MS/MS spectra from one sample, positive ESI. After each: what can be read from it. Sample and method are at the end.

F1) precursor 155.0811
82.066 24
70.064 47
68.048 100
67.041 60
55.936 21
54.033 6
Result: Ion C7H11N2O2+, likely [M+H]+ of C7H10N2O2; structure open. (p = 0.92). tR 0.6 min.
Structure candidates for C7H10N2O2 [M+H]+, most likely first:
  Cyclo-prolylglycine, O=C1NCC(=O)N2CCCC12 (0.43)
  CN1C(=O)C2CNCC2C1=O (0.10)
  something else (0.47)
Annotated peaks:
  m/z 54.033 C3H4N+ (C4H7NO2 lost)
  m/z 68.048 C4H6N+ (C3H5NO2 lost)
  m/z 70.064 C4H8N+ (C3H3NO2 lost)
  m/z 82.066 C5H8N+ (C2H3NO2 lost)

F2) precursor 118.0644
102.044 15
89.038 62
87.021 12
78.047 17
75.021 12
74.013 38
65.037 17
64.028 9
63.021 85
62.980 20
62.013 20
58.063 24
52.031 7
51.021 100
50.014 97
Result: Composition C8H8N+; not identified further. (p = 1.00). tR 1.5 min.
Annotated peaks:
  m/z 51.021 C4H3+ (C4H5N lost)
  m/z 65.037 C5H5+ (C3H3N lost)
  m/z 89.038 C7H5+ (CH3N lost)

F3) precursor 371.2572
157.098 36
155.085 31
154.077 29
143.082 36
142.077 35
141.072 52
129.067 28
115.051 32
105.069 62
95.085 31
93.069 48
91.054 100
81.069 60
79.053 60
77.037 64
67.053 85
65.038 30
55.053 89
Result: Ion C24H35O3+, likely [M+H]+ of C24H34O3; structure open. (p = 0.81). tR 1.8 min.
Annotated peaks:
  m/z 55.053 C4H7+
  m/z 65.038 C5H5+
  m/z 67.053 C5H7+
  m/z 77.037 C6H5+
  m/z 79.053 C6H7+
  m/z 81.069 C6H9+
  m/z 91.054 C7H7+
  m/z 93.069 C7H9+
  m/z 95.085 C7H11+
  m/z 105.069 C8H9+
  m/z 155.085 C12H11+

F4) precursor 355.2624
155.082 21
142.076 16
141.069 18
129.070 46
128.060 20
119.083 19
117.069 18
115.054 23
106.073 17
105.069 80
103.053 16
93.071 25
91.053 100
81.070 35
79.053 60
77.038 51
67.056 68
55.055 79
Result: Composition C24H35O2+; not identified further. This ion alone may not settle the call. (p = 0.91). tR 1.9 min.
Annotated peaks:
  m/z 55.055 C4H7+
  m/z 77.038 C6H5+
  m/z 79.053 C6H7+
  m/z 81.070 C6H9+
  m/z 91.053 C7H7+
  m/z 93.071 C7H9+
  m/z 103.053 C8H7+
  m/z 105.069 C8H9+
  m/z 115.054 C9H7+
  m/z 117.069 C9H9+
  m/z 129.070 C10H9+
  m/z 141.069 C11H9+

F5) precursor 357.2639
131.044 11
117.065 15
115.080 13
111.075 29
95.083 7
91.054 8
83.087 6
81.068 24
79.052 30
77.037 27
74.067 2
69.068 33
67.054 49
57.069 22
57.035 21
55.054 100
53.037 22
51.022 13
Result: Ion C20H37O5+, likely [M+H]+ of C20H36O5; structure open. (p = 0.92). tR 2.4 min.
Annotated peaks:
  m/z 51.022 C4H3+
  m/z 53.037 C4H5+
  m/z 55.054 C4H7+
  m/z 57.035 C3H5O+
  m/z 57.069 C4H9+
  m/z 67.054 C5H7+
  m/z 81.068 C6H9+
  m/z 83.087 C6H11+
  m/z 91.054 C7H7+

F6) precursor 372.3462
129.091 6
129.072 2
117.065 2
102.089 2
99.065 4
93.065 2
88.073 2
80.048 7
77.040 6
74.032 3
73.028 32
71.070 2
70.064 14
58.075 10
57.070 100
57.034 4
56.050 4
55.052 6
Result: Composition C22H46NO3+; not identified further. Likely class: Fatty Acyls. (p = 0.99). tR 2.6 min.
Annotated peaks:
  m/z 55.052 C4H7+
  m/z 57.070 C4H9+
  m/z 70.064 C4H8N+
  m/z 73.028 C3H5O2+
  m/z 77.040 C6H5+
  m/z 80.048 C5H6N+
  m/z 129.091 C7H13O2+

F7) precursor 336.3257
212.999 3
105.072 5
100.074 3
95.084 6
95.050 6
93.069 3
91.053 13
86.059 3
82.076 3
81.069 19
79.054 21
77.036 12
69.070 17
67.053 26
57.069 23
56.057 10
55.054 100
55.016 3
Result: Composition C22H42NO+; not identified further. (p = 0.94). tR 2.9 min.
Annotated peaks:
  m/z 55.054 C4H7+
  m/z 57.069 C4H9+
  m/z 67.053 C5H7+
  m/z 69.070 C5H9+
  m/z 79.054 C6H7+
  m/z 81.069 C6H9+
  m/z 91.053 C7H7+
  m/z 95.050 C6H7O+
  m/z 95.084 C7H11+

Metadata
Organism: Antarctic bacteria
Acquired on: Agilent QTOF
Medium: IMA
Dataset: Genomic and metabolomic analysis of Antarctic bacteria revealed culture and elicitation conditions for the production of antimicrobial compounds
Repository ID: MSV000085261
